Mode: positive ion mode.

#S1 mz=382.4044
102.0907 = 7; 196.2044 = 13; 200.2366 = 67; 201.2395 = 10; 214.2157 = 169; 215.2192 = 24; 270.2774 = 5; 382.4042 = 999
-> Fragment formulas: 214.2157 C13H28NO+, 200.2366 C13H30N+, 196.2044 C13H26N+. Likely formula C25H51NO ([M+H]+, ion C25H52NO+). Retention time: 662 s.
Structure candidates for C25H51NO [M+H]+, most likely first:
0.48 N-dodecyl-N-methyldodecanamide, CCCCCCCCCCCCN(C)C(=O)CCCCCCCCCCC
0.09 N-dodecyltridecanamide, CCCCCCCCCCCCNC(=O)CCCCCCCCCCCC
0.04 N-dodecyl-11-methyldodecanamide, CCCCCCCCCCCCNC(=O)CCCCCCCCCC(C)C
0.39 something else

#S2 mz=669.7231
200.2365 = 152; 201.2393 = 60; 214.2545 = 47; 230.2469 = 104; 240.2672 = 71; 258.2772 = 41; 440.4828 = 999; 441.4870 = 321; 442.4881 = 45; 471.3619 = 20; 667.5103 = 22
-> No annotation. Retention time: 645 s.

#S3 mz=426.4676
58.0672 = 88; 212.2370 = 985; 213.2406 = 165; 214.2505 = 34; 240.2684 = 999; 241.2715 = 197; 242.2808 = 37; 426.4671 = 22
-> Assigned ions: 240.2684 C16H34N+, 212.2370 C14H30N+. The ion is C28H60NO+. Retention time: 642 s.

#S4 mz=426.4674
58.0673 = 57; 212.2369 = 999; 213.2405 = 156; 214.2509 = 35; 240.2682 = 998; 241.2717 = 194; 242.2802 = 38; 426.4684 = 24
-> Peaks explained: 240.2682 C16H34N+, 212.2369 C14H30N+. The ion is C28H60NO+. Retention time: 675 s.

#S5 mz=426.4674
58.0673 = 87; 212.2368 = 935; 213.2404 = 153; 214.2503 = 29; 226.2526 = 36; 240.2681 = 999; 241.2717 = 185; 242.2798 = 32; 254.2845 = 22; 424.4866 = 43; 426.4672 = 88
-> Fragment formulas: 240.2681 C16H34N+, 212.2368 C14H30N+. The ion is C28H60NO+. Retention time: 610 s.

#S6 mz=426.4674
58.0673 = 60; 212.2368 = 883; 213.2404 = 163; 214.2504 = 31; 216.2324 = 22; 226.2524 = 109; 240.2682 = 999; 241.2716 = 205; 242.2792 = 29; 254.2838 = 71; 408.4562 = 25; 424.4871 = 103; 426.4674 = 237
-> Fragments: 240.2682 C16H34N+, 212.2368 C14H30N+. The ion is C28H60NO+. Retention time: 608 s.

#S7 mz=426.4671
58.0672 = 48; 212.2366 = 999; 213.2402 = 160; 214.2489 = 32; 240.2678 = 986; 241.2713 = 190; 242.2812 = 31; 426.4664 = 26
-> Fragments: 240.2678 C16H34N+, 212.2366 C14H30N+. The ion is C28H60NO+. Retention time: 676 s.

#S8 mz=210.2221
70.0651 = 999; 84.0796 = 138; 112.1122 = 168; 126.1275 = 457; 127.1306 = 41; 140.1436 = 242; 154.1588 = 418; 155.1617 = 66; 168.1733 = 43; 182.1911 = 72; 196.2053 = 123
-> Peaks explained: 154.1588 C10H20N+, 126.1275 C8H16N+, 70.0651 C4H8N+. The ion is C14H28N+. Retention time: 690 s.

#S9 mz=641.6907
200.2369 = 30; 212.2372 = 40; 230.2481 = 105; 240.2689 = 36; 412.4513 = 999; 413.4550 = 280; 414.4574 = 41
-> Unassigned. Retention time: 599 s.

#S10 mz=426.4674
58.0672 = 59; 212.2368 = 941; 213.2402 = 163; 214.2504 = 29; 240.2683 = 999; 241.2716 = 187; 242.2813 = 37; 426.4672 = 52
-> The ion is C28H60NO+. Retention time: 611 s.

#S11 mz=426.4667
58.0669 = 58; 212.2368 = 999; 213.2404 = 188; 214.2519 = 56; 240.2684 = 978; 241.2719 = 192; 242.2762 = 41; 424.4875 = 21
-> Assigned ions: 240.2684 C16H34N+, 214.2519 C14H32N+, 212.2368 C14H30N+. The ion is C28H60NO+. Retention time: 706 s.

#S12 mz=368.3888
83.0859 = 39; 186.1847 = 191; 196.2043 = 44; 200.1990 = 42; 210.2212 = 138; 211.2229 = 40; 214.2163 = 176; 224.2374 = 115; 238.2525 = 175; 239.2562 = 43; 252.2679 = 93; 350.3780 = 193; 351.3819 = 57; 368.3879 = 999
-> Fragment formulas: 350.3780 C24H48N+, 238.2525 C16H32N+, 224.2374 C15H30N+, 214.2163 C13H28NO+, 210.2212 C14H28N+, 186.1847 C11H24NO+. Likely formula C24H49NO ([M+H]+, ion C24H50NO+). Retention time: 670 s.

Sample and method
Source given for the study: food metagenome
MS platform: maXis
This injection: method: C18 RP-UHPLC, positive mode, maXis Impact; extract: ethanol
Data set: GFOP - Food - Plate8 normalLQ
Repository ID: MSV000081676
